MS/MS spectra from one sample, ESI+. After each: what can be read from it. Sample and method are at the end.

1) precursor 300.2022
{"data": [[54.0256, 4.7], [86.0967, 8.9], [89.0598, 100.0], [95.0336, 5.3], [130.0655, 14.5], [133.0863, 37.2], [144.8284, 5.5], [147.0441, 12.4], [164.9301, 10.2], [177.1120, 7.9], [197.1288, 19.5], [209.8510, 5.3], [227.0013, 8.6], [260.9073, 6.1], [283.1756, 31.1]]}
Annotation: [M+NH4]+ of C12H26O7: Hexaethylene glycol, OCCOCCOCCOCCOCCOCCO. Class: Organooxygen compounds. (p = 0.91). RT = 1.8 min.
Peak formulas, by exact mass: 89.0598 C4H9O2+ (*CCOCCO); 95.0336 C2H7O4+; 133.0863 C6H13O3+ (*CCOCCOCCO); 283.1756 C12H27O7+ (loss of NH3)
Chance of each structure for C12H26O7 [M+NH4]+: Hexaethylene glycol, OCCOCCOCCOCCOCCOCCO, p=91%; something else, p=9%

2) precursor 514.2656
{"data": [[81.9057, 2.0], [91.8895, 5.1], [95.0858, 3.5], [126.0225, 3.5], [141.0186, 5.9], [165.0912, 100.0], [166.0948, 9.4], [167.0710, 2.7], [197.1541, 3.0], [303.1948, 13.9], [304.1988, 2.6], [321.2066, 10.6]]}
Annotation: Likely formula C25H36O10 ([M+NH4]+, ion C25H40NO10+). Class: Organooxygen compounds. (p = 0.98). RT = 3.8 min.
Peak formulas, by exact mass: 141.0186 C6H5O4+; 165.0912 C10H13O2+; 303.1948 C19H27O3+; 321.2066 C19H29O4+
Chance of each structure for C25H36O10 [M+NH4]+: alpha-CMBHC glucuronide, Cc1c(C)c2c(c(C)c1OC1OC(C(=O)O)C(O)C(O)C1O)CCC(C)(CCCC(C)C(=O)O)O2, p=16%; something else, p=84%

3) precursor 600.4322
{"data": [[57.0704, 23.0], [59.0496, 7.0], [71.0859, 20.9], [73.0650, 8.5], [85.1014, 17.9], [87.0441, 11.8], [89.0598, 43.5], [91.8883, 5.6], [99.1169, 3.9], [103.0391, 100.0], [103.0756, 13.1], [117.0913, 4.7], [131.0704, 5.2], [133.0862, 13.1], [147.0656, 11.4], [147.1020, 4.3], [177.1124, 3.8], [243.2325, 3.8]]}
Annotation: Likely formula C29H58O11 ([M+NH4]+, ion C29H62NO11+). (p = 0.98). RT = 5.7 min.
Peak formulas, by exact mass: 57.0704 C4H9+; 59.0496 C3H7O+; 71.0859 C5H11+; 73.0650 C4H9O+; 85.1014 C6H13+; 87.0441 C4H7O2+; 89.0598 C4H9O2+; 103.0391 C4H7O3+; 103.0756 C5H11O2+; 117.0913 C6H13O2+; 131.0704 C6H11O3+; 133.0862 C6H13O3+; 147.0656 C6H11O4+; 147.1020 C7H15O3+
Chance of each structure for C29H58O11 [M+NH4]+: CCCCCCCCCCCOCCOCCOCCOCCOCCOCCOCCOCCOCC(=O)O (in silico), p=19%; something else, p=81%

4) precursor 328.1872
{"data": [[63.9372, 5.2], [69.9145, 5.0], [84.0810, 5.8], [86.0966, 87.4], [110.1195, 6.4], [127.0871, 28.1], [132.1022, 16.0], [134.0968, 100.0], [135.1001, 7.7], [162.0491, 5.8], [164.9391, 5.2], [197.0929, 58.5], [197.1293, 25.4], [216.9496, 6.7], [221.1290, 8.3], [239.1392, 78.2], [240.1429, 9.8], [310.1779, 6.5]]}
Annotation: Formula C15H25N3O5 ([M+H]+), rings plus double bonds: 5. No structure assigned. RT = 2.9 min.
Peak formulas, by exact mass: 84.0810 C5H10N+; 86.0966 C5H12N+; 127.0871 C6H11N2O+; 132.1022 C6H14NO2+; 134.0968 C9H12N+; 197.0929 C9H13N2O3+; 197.1293 C10H17N2O2+; 221.1290 C12H17N2O2+; 239.1392 C12H19N2O3+ (loss of C3H7NO2); 310.1779 C15H24N3O4+ (loss of H2O)

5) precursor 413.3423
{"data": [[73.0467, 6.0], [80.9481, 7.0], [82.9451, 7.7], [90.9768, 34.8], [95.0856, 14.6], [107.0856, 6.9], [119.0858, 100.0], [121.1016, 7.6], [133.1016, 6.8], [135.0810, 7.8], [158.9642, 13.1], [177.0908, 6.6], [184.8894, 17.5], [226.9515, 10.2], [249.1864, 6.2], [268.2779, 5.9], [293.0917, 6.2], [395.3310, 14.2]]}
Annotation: Composition C28H45O2+; not identified further. (p = 0.99). RT = 6.9 min.
Peak formulas, by exact mass: 95.0856 C7H11+; 107.0856 C8H11+; 119.0858 C9H11+; 121.1016 C9H13+; 133.1016 C10H13+; 135.0810 C9H11O+; 177.0908 C11H13O2+; 249.1864 C16H25O2+; 395.3310 C28H43O+ (loss of H2O)

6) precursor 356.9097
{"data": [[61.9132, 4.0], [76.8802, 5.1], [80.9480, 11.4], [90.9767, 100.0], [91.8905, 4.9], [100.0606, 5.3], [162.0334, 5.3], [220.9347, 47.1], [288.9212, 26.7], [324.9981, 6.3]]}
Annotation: No annotation. RT = 5.4 min

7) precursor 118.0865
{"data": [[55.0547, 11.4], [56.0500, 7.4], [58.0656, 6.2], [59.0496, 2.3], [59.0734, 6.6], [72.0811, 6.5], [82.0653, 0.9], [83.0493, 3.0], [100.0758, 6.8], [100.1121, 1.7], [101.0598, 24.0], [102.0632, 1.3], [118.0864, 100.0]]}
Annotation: Composition C5H12NO2+; not identified further. Class: Fatty Acyls. Possibly formed in the source. (p = 1.00). RT = 0.4 min.
Peak formulas, by exact mass: 55.0547 C4H7+ (loss of CH5NO2); 56.0500 C3H6N+ (loss of C2H6O2); 58.0656 C3H8N+ (loss of C2H4O2); 59.0496 C3H7O+ (loss of C2H5NO); 72.0811 C4H10N+ (loss of CH2O2); 83.0493 C5H7O+ (loss of H2O + NH3); 100.0758 C5H10NO+ (loss of H2O); 101.0598 C5H9O2+ (loss of NH3); 118.0864 C5H12NO2+ precursor

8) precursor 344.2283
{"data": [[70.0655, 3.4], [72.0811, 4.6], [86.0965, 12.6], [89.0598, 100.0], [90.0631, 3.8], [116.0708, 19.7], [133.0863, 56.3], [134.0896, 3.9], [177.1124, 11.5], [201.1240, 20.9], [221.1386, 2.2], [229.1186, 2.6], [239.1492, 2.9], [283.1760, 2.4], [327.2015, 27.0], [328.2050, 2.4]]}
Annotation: [M+NH4]+ of C14H30O8: heptaethylene glycol, OCCOCCOCCOCCOCCOCCOCCO. Class: Organooxygen compounds. (p = 0.99). RT = 2.2 min.
Peak formulas, by exact mass: 89.0598 C4H9O2+ (*CCOCCO); 133.0863 C6H13O3+ (*CCOCCOCCO); 177.1124 C8H17O4+ (*CCOCCOCCOCCO); 327.2015 C14H31O8+ (loss of NH3)
Chance of each structure for C14H30O8 [M+NH4]+: heptaethylene glycol, OCCOCCOCCOCCOCCOCCOCCO, p=99%; something else, p=1%

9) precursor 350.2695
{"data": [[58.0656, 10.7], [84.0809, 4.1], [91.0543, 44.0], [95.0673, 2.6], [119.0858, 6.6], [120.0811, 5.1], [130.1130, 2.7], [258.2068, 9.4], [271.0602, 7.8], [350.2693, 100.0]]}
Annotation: Composition C21H36NO3+; not identified further. (p = 1.00). RT = 3.0 min.
Peak formulas, by exact mass: 58.0656 C3H8N+; 84.0809 C5H10N+; 91.0543 C7H7+; 119.0858 C9H11+; 120.0811 C8H10N+; 258.2068 C14H28NO3+ (loss of C7H8); 350.2693 C21H36NO3+ precursor
Chance of each structure for C21H36NO3 [M]+: C[N+](C)(CCCCCCCCCCC(O)C(=O)O)Cc1ccccc1 (in silico), p=13%; something else, p=87%

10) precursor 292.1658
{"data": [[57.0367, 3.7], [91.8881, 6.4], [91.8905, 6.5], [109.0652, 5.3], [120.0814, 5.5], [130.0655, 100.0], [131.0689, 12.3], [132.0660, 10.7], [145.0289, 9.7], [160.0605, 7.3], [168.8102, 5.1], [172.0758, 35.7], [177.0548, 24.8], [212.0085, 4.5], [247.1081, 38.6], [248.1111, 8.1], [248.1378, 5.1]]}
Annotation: Likely formula C15H18N2O3 ([M+NH4]+, ion C15H22N3O3+). (p = 0.90). RT = 3.0 min.
Peak formulas, by exact mass: 109.0652 C7H9O+; 120.0814 C8H10N+; 130.0655 C9H8N+; 132.0660 C5H10NO3+; 145.0289 C9H5O2+; 172.0758 C11H10NO+; 177.0548 C10H9O3+; 247.1081 C13H15N2O3+ (loss of C2H7N)

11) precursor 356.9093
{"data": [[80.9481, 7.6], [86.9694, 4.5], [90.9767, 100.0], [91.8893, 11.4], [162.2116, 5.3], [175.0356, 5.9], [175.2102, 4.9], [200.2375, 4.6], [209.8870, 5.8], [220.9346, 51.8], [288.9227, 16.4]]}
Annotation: Not annotated. RT = 5.1 min

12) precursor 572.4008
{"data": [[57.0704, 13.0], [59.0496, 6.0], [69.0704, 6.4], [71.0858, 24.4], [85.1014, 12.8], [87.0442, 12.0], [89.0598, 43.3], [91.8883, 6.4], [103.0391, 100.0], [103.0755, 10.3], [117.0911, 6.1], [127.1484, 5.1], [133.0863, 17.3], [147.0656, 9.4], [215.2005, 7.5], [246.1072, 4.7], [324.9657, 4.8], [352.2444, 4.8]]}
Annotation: Likely formula C27H54O11 ([M+NH4]+, ion C27H58NO11+). (p = 0.97). RT = 5.1 min.
Peak formulas, by exact mass: 57.0704 C4H9+; 59.0496 C3H7O+; 69.0704 C5H9+; 71.0858 C5H11+; 85.1014 C6H13+; 87.0442 C4H7O2+; 89.0598 C4H9O2+; 103.0391 C4H7O3+; 103.0755 C5H11O2+; 117.0911 C6H13O2+; 127.1484 C9H19+; 133.0863 C6H13O3+; 147.0656 C6H11O4+; 215.2005 C13H27O2+
Chance of each structure for C27H54O11 [M+NH4]+: CCCCCCCCCOCCOCCOCCOCCOCCOCCOCCOCCOCC(=O)O (in silico), p=21%; something else, p=79%

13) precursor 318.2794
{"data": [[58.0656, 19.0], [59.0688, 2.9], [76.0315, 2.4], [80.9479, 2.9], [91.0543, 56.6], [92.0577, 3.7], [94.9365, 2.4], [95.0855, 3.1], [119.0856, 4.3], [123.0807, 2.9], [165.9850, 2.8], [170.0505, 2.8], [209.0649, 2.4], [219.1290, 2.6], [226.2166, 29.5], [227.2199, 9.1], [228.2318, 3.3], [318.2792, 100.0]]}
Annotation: Likely formula C21H36NO ([M]+, ion C21H36NO+). Class: Benzene and substituted derivatives. (p = 0.91). RT = 3.9 min.
Peak formulas, by exact mass: 58.0656 C3H8N+; 91.0543 C7H7+; 95.0855 C7H11+; 119.0856 C9H11+; 123.0807 C8H11O+; 226.2166 C14H28NO+ (loss of C7H8); 228.2318 C14H30NO+ (loss of C7H6); 318.2792 C21H36NO+ precursor
Chance of each structure for C21H36NO [M]+: CC(=O)CCCCCCCCCC[N+](C)(C)Cc1ccccc1 (in silico), p=23%; something else, p=77%

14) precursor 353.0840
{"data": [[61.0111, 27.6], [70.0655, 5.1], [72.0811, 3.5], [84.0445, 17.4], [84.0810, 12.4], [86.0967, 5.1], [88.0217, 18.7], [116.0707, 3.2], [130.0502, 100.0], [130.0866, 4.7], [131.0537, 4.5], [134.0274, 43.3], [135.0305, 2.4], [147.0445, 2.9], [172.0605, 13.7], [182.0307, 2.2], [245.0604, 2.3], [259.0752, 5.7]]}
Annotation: Likely formula C12H20N2O6S2 ([M+H]+, ion C12H21N2O6S2+). Class: Carboxylic acids and derivatives. (p = 0.99). RT = 2.2 min.
Peak formulas, by exact mass: 61.0111 C2H5S+; 70.0655 C4H8N+; 84.0445 C4H6NO+; 84.0810 C5H10N+; 86.0967 C5H12N+; 88.0217 C3H6NS+; 130.0502 C5H8NO3+; 130.0866 C6H12NO2+; 134.0274 C4H8NO2S+; 172.0605 C7H10NO4+; 259.0752 C10H15N2O4S+ (loss of C2H6O2S)
Chance of each structure for C12H20N2O6S2 [M+H]+: CSCSCC(NC(=O)CCC(NC(C)=O)C(=O)O)C(=O)O (in silico), p=17%; something else, p=83%

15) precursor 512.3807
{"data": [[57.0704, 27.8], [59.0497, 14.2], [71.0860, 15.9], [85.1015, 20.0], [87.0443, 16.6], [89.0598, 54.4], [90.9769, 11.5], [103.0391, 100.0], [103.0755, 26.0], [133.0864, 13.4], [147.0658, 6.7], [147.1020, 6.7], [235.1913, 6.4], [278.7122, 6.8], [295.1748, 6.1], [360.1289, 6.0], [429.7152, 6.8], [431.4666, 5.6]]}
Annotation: Likely formula C25H50O9 ([M+NH4]+, ion C25H54NO9+). Class: Carboxylic acids and derivatives. (p = 0.96). RT = 5.7 min.
Peak formulas, by exact mass: 57.0704 C4H9+; 59.0497 C3H7O+; 71.0860 C5H11+; 85.1015 C6H13+; 87.0443 C4H7O2+; 89.0598 C4H9O2+; 103.0391 C4H7O3+; 103.0755 C5H11O2+; 133.0864 C6H13O3+; 147.0658 C6H11O4+; 147.1020 C7H15O3+; 235.1913 C12H27O4+; 295.1748 C13H27O7+
Chance of each structure for C25H50O9 [M+NH4]+: CCCCCCCCCCCOCCOCCOCCOCCOCCOCCOCC(=O)O, p=46%; CCCCCCCCCCOCCOCCOCCOCCOCCOCCOCC(=O)OC, p=3%; something else, p=51%

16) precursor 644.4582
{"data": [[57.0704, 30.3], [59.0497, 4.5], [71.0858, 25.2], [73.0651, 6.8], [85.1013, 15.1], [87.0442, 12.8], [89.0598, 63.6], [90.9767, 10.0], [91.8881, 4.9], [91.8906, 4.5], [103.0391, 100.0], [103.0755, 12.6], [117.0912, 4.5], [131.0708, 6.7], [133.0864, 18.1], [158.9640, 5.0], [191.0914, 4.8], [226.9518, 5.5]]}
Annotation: Likely formula C31H62O12 ([M+NH4]+, ion C31H66NO12+). Class: Carboxylic acids and derivatives. (p = 0.98). RT = 5.7 min.
Peak formulas, by exact mass: 57.0704 C4H9+; 59.0497 C3H7O+; 71.0858 C5H11+; 73.0651 C4H9O+; 85.1013 C6H13+; 87.0442 C4H7O2+; 89.0598 C4H9O2+; 103.0391 C4H7O3+; 103.0755 C5H11O2+; 117.0912 C6H13O2+; 131.0708 C6H11O3+; 133.0864 C6H13O3+; 191.0914 C8H15O5+
Chance of each structure for C31H62O12 [M+NH4]+: CCCCCCCCCCCOCCOCCOCCOCCOCCOCCOCCOCCOCCOCC(=O)O, p=49%; something else, p=51%

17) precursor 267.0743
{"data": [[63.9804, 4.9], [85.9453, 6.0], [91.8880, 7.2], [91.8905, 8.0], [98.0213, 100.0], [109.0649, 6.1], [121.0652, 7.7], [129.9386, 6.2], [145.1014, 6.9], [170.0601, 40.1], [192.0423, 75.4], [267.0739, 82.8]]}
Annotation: Likely formula C13H12N2O3 ([M+Na]+, ion C13H12N2NaO3+). Class: Carboxylic acids and derivatives. (p = 0.98). RT = 3.0 min.
Peak formulas, by exact mass: 98.0213 C2H5NNaO2+; 109.0649 C7H9O+; 121.0652 C8H9O+; 170.0601 C11H8NO+ (loss of C2H4NNaO2); 192.0423 C11H7NNaO+ (loss of C2H5NO2); 267.0739 C13H12N2NaO3+ precursor
Chance of each structure for C13H12N2O3 [M+Na]+: 2-[3-(1H-indol-2-yl)prop-2-enoylamino]acetic acid, O=C(O)CNC(=O)C=Cc1cc2ccccc2[nH]1, p=15%; Indolyl-3-acryloylglycine, O=C(O)CNC(=O)C=Cc1c[nH]c2ccccc12, p=14%; something else, p=71%

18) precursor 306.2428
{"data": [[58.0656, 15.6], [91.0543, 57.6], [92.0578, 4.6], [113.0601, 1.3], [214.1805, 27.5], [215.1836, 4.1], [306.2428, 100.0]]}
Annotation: Likely formula C19H32NO2 ([M]+, ion C19H32NO2+). Class: Benzene and substituted derivatives. (p = 0.97). RT = 3.4 min.
Peak formulas, by exact mass: 58.0656 C3H8N+; 91.0543 C7H7+; 214.1805 C12H24NO2+ (loss of C7H8); 306.2428 C19H32NO2+ precursor
Chance of each structure for C19H32NO2 [M]+: C[N+](C)(CCCCCCCCCC(=O)O)Cc1ccccc1 (in silico), p=21%; something else, p=79%

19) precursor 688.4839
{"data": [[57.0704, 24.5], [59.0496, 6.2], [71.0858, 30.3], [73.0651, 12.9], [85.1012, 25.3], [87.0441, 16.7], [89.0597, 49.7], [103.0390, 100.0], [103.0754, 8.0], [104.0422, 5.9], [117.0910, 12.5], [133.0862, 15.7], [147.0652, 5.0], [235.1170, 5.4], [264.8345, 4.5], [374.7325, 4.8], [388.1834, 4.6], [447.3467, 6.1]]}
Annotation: Likely formula C33H66O13 ([M+NH4]+, ion C33H70NO13+). Class: Carboxylic acids and derivatives. (p = 0.99). RT = 5.6 min.
Peak formulas, by exact mass: 57.0704 C4H9+; 59.0496 C3H7O+; 71.0858 C5H11+; 73.0651 C4H9O+; 85.1012 C6H13+; 87.0441 C4H7O2+; 89.0597 C4H9O2+; 103.0390 C4H7O3+; 103.0754 C5H11O2+; 117.0910 C6H13O2+; 133.0862 C6H13O3+; 147.0652 C6H11O4+; 235.1170 C10H19O6+; 388.1834 C14H30NO11+
Chance of each structure for C33H66O13 [M+NH4]+: CCCCCCCCCCCOCCOCCOCCOCCOCCOCCOCCOCCOCCOCCOCC(=O)O (in silico), p=19%; something else, p=81%

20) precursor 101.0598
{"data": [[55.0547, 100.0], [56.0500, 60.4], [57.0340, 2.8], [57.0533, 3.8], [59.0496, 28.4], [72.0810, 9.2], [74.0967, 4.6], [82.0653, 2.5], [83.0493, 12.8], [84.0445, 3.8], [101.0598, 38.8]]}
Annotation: Composition C5H9O2+; not identified further. Possibly formed in the source. (p = 1.00). RT = 0.3 min.
Peak formulas, by exact mass: 55.0547 C4H7+ (loss of CH2O2); 59.0496 C3H7O+ (loss of C2H2O); 83.0493 C5H7O+ (loss of H2O); 101.0598 C5H9O2+ precursor

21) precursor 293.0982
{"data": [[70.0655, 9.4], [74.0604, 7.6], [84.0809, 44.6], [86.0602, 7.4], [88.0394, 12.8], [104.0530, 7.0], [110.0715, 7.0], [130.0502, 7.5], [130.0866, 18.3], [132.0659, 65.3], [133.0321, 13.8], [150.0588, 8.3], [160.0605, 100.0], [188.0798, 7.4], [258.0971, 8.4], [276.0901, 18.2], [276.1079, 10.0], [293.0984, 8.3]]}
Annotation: Likely formula C10H16N2O8 ([M+H]+, ion C10H17N2O8+). Class: Carboxylic acids and derivatives. (p = 0.93). RT = 0.3 min.
Peak formulas, by exact mass: 70.0655 C4H8N+; 74.0604 C3H8NO+; 84.0809 C5H10N+; 86.0602 C4H8NO+; 88.0394 C3H6NO2+; 130.0502 C5H8NO3+; 130.0866 C6H12NO2+; 132.0659 C5H10NO3+; 160.0605 C6H10NO4+; 293.0984 C10H17N2O8+ precursor
Chance of each structure for C10H16N2O8 [M+H]+: EDTA, O=C(O)CN(CCN(CC(=O)O)CC(=O)O)CC(=O)O, p=33%; C=COON(CCN(CC(=O)O)CC(=O)O)OOC=C, p=5%; O=CC(O)N(CCN(CC(=O)O)CC(=O)O)CC(=O)O, p=4%; CC(=O)ON(CCN(CC(=O)O)CC(=O)O)CC(=O)O, p=3%; something else, p=55%

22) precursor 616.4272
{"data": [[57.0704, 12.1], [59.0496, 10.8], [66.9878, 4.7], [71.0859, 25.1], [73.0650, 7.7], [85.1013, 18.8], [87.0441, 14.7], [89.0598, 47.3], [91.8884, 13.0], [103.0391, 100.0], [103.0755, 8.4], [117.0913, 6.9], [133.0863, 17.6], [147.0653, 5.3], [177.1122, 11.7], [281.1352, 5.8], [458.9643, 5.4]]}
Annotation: Likely formula C29H58O12 ([M+NH4]+, ion C29H62NO12+). Class: Carboxylic acids and derivatives. (p = 0.99). RT = 5.1 min.
Peak formulas, by exact mass: 57.0704 C4H9+; 59.0496 C3H7O+; 71.0859 C5H11+; 73.0650 C4H9O+; 85.1013 C6H13+; 87.0441 C4H7O2+; 89.0598 C4H9O2+; 103.0391 C4H7O3+; 103.0755 C5H11O2+; 117.0913 C6H13O2+; 133.0863 C6H13O3+; 147.0653 C6H11O4+; 177.1122 C8H17O4+
Chance of each structure for C29H58O12 [M+NH4]+: CCCCCCCCCOCCOCCOCCOCCOCCOCCOCCOCCOCCOCC(=O)O, p=49%; CCCCCCCCCOCCOCCOC(=O)COCCOCCOCCOCCOCCOCCOCCO (in silico), p=4%; something else, p=47%

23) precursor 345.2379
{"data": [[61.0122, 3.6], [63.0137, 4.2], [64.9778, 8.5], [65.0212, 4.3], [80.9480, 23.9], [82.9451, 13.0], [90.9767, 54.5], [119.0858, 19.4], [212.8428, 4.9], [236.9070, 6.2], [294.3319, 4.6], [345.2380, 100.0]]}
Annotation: Unknown. RT = 5.9 min

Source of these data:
Sample origin: Mus musculus
MS platform: Q Exactive
Treatment: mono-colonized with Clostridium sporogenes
Material: feces
Study: Mono-Colonized GF Reporter Mice
Repository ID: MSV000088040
